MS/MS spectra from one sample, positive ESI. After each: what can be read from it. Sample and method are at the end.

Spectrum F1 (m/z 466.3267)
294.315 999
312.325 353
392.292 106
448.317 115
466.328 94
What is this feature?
Main product ions: 312.325 C20H42NO+, 294.315 C20H40N+. Likely formula C23H48NO6P ([M+H]+, ion C23H49NO6P+). Elutes at 25.6 min.

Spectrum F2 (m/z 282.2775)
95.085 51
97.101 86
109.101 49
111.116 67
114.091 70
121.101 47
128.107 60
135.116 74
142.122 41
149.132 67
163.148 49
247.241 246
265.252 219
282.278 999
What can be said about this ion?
Composition C18H36NO+; not identified further. Elutes at 26.0 min.

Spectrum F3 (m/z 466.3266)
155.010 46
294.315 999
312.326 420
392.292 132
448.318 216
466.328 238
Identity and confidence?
Likely formula C23H48NO6P ([M+H]+, ion C23H49NO6P+). Elutes at 26.6 min.

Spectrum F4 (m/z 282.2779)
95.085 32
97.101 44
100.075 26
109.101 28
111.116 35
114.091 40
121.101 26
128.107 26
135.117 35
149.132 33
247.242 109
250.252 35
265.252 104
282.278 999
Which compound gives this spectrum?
Fragments: 265.252 C18H33O+, 247.242 C18H31+, 97.101 C7H13+. Composition C18H36NO+; not identified further. Likely class: Fatty Acyls. Elutes at 27.1 min.

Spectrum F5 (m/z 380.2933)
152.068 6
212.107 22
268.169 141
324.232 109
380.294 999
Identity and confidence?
Fragments: 324.232 C22H30NO+, 268.169 C18H22NO+, 212.107 C14H14NO+. Likely formula C26H37NO ([M+H]+, ion C26H38NO+). Elutes at 27.3 min.
Structure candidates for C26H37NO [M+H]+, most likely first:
  2-phenyl-N-(2,4,6-tritert-butylphenyl)acetamide, CC(C)(C)c1cc(C(C)(C)C)c(NC(=O)Cc2ccccc2)c(C(C)(C)C)c1, p=0.22
  Cc1ccc(C(=O)Nc2c(C(C)(C)C)cc(C(C)(C)C)cc2C(C)(C)C)cc1 (in silico), p=0.04
  none of these, p=0.74

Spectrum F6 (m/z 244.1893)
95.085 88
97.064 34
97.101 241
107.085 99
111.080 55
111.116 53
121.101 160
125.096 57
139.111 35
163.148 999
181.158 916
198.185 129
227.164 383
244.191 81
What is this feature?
Assigned ions: 227.164 C13H23O3+, 198.185 C12H24NO+, 181.158 C12H21O+, 163.148 C12H19+, 121.101 C9H13+, 97.101 C7H13+. Composition C13H26NO3+; not identified further. Elutes at 28.1 min.

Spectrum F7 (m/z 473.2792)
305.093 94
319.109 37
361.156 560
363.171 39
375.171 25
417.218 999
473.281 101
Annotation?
Fragment formulas: 417.218 C24H34O4P+, 361.156 C20H26O4P+, 305.093 C16H18O4P+. Likely formula C28H41O4P ([M+H]+, ion C28H42O4P+). Likely class: Organic phosphoric acids and derivatives. Elutes at 28.8 min.
Structure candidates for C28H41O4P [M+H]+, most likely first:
  CC(C)(C)c1cc2c(c(C(C)(C)C)c1)OP(=O)(O)Oc1c-2cc(C(C)(C)C)cc1C(C)(C)C, p=0.49
  CCCc1cc2c(c(C(C)(C)C)c1)OP(=O)(O)Oc1c(cc(CCC)cc1C(C)(C)C)CC2, p=0.03
  none of these, p=0.48

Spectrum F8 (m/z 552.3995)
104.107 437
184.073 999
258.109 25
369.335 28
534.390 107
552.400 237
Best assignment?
Assigned ions: 534.390 C28H57NO6P+, 184.073 C5H15NO4P+, 104.107 C5H14NO+. LPC 20:0, C28H58NO7P, [M+H]+; lysophosphatidylcholine by its class-specific fragments. Elutes at 29.0 min.

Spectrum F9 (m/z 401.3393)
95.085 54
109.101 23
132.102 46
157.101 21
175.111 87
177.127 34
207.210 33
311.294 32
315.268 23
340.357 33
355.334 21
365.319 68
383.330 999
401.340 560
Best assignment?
Fragment formulas: 383.330 C27H43O+, 365.319 C27H41+, 175.111 C12H15O+. Composition C27H45O2+; not identified further. Elutes at 29.3 min.

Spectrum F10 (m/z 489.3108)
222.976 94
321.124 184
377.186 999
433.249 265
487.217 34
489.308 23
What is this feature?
Fragment formulas: 433.249 C25H38O4P+, 377.186 C21H30O4P+. Likely formula C29H45O4P ([M+H]+, ion C29H46O4P+). Elutes at 31.5 min.
Structure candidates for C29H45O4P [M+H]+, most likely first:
  bis(2,4-ditert-butylphenyl) methyl phosphate, COP(=O)(Oc1ccc(C(C)(C)C)cc1C(C)(C)C)Oc1ccc(C(C)(C)C)cc1C(C)(C)C, p=0.37
  none of these, p=0.63

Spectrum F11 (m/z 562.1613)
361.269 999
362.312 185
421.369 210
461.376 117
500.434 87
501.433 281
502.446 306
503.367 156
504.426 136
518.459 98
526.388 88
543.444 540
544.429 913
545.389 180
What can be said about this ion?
Unknown. Elutes at 31.9 min.

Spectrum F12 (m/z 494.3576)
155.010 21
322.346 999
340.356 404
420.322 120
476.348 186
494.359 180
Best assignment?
Fragment formulas: 340.356 C22H46NO+, 322.346 C22H44N+. [M+H]+ of LPE O-20:1, C25H52NO6P. Elutes at 31.9 min.

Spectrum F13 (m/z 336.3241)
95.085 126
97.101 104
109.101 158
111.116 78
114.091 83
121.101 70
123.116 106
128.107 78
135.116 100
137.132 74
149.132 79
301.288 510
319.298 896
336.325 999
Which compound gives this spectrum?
Peaks explained: 319.298 C22H39O+, 301.288 C22H37+. Composition C22H42NO+; not identified further. Elutes at 32.2 min.

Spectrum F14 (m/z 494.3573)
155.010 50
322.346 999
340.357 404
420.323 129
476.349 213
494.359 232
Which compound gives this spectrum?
Main product ions: 340.357 C22H46NO+, 322.346 C22H44N+. [M+H]+ of LPE O-20:1, C25H52NO6P. Elutes at 32.9 min.

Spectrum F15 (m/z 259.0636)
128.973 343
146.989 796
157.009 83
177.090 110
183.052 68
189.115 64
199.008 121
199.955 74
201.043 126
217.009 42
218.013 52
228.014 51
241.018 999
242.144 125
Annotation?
No confident match or formula. Elutes at 33.5 min.

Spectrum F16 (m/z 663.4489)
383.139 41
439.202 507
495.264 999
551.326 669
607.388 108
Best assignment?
Assigned ions: 607.388 C38H56O4P+, 551.326 C34H48O4P+, 495.264 C30H40O4P+, 439.202 C26H32O4P+, 383.139 C22H24O4P+. Putatively Tris(2,4-di-tert-butylphenyl)phosphate (C42H63O4P, [M+H]+): CC(C)(C)c1ccc(OP(=O)(Oc2ccc(C(C)(C)C)cc2C(C)(C)C)Oc2ccc(C(C)(C)C)cc2C(C)(C)C)c(C(C)(C)C)c1 Regioisomers cannot be ruled out by MS2. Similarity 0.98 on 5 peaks. Elutes at 34.9 min.

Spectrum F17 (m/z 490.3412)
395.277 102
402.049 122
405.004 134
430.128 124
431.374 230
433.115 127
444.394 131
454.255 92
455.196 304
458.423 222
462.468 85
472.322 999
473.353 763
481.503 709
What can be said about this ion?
No annotation. Elutes at 37.1 min.

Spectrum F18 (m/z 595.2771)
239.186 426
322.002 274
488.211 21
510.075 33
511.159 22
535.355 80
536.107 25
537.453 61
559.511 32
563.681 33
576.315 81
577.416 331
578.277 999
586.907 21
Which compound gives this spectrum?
No confident match or formula. Elutes at 37.4 min.

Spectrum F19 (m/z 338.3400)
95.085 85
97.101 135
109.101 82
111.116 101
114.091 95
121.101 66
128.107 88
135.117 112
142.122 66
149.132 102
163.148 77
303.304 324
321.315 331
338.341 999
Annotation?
The precursor loses H3N (ammonia) to 321.315. FA 22:1 amide, C22H43NO, [M+H]+ (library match). Double-bond position and branching are not determined. Elutes at 37.6 min.

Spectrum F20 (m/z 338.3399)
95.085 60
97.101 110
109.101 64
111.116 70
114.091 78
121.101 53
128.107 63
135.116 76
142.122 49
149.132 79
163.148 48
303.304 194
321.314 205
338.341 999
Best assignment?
Losses: H3N (ammonia) to 321.314. Lipid FA 22:1 amide (C22H43NO, [M+H]+), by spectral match. Double-bond position and branching are not determined. Elutes at 38.6 min.

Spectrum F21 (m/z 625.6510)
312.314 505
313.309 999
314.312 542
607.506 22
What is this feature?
Unknown. Elutes at 39.1 min.

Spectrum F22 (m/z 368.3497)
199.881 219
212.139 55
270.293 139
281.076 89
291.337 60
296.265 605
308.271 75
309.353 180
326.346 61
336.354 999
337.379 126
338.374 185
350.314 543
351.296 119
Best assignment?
Not annotated. Elutes at 40.0 min.

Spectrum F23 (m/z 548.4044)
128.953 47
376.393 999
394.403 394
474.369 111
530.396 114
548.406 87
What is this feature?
Main product ions: 474.369 C26H53NO4P+, 394.403 C26H52NO+, 376.393 C26H50N+. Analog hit: LPE O-18:2 | [M+H]+ | delta +84.0939 | +C6H12. Ion C29H59NO6P+, neutral C29H58NO6P. Likely change: C6H12 more (longer chain). The scaffold is a hypothesis. Elutes at 40.4 min.

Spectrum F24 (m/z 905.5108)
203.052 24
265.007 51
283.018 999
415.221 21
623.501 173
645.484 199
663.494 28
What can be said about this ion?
Fragments: 283.018 C6H13NaO9P+, 265.007 C6H11NaO8P+. [M+Na]+ of PI 38:6, C47H79O13P. Elutes at 43.8 min.

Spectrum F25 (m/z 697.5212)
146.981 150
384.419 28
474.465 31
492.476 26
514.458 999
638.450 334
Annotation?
Fragment formulas: 638.450 C34H66NNaO6P+, 514.458 C32H61NNaO2+, 146.981 C2H5NaO4P+. [M+Na]+ of SM 32:1;O2, C37H75N2O6P. Elutes at 44.5 min.

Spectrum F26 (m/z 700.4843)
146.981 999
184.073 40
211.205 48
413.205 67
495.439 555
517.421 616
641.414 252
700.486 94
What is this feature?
Losses: C5H14NO4P (phosphocholine) to 517.421. Level 3: C36H72NO8P | [M+Na]+ | PC 28:0 or isomer. Elutes at 45.5 min.

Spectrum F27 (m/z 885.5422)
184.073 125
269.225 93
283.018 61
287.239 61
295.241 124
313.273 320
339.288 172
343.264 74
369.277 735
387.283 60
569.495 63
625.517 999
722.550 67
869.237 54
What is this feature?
Fragment formulas: 339.288 C21H39O3+, 313.273 C19H37O3+. Likely formula C47H81O13P ([M+H]+, ion C47H82O13P+). Likely class: Glycerophospholipids. Elutes at 45.8 min.

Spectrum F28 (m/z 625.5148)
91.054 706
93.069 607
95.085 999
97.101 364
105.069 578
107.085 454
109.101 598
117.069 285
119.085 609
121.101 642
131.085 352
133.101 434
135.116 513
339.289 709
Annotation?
Fragment formulas: 339.289 C21H39O3+, 121.101 C9H13+, 95.085 C7H11+, 91.054 C7H7+. Likely formula C41H70O5 ([M+H-H2O]+, ion C41H69O4+). Elutes at 46.8 min.

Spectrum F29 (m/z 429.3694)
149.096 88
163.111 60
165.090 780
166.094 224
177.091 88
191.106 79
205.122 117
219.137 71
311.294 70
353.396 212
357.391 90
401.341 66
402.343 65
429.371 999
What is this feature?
Assigned ions: 205.122 C13H17O2+, 177.091 C11H13O2+, 165.090 C10H13O2+. Composition C29H49O2+; not identified further. Elutes at 46.8 min.
Structure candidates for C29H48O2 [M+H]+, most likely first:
  CC(C)=CCCC(C)CCCC(C)CCCC1(C)CCc2c(C)c(O)c(C)c(C)c2O1, p=0.30
  Cc1c(C)c2c(c(C)c1O)CCC(C)(CCCC(C)CCCC(C)CCC1CC1C)O2, p=0.03
  none of these, p=0.67

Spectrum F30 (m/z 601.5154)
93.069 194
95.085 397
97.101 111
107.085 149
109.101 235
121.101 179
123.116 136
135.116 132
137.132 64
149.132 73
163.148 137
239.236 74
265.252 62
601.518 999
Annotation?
Fragments: 121.101 C9H13+, 109.101 C8H13+, 95.085 C7H11+, 93.069 C7H9+. Likely formula C39H70O5 ([M+H-H2O]+, ion C39H69O4+). Elutes at 47.6 min.

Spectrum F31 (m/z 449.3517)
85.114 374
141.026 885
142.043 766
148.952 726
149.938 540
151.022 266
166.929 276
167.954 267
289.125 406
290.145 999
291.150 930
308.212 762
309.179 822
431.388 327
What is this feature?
Unknown. Elutes at 48.0 min.

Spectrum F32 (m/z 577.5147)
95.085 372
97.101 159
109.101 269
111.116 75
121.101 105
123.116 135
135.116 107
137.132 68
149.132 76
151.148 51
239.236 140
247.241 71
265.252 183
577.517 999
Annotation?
Main product ions: 265.252 C18H33O+, 109.101 C8H13+, 95.085 C7H11+. Composition C37H69O4+; not identified further. Elutes at 48.7 min.

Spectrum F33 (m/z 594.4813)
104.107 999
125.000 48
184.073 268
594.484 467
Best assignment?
Fragment formulas: 184.073 C5H15NO4P+, 125.000 C2H6O4P+, 104.107 C5H14NO+. Composition C32H69NO6P+; not identified further. Likely class: Glycerophospholipids. Elutes at 49.3 min.

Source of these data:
Organism or sample type: Homo sapiens
Acquired on: LTQ Orbitrap Velos
Method: lipidomics, positive mode
Time: 0 hours
Treatment: MERS-CoV delta35 mutant infection
Material: Calu-3 2B4 cells
Title: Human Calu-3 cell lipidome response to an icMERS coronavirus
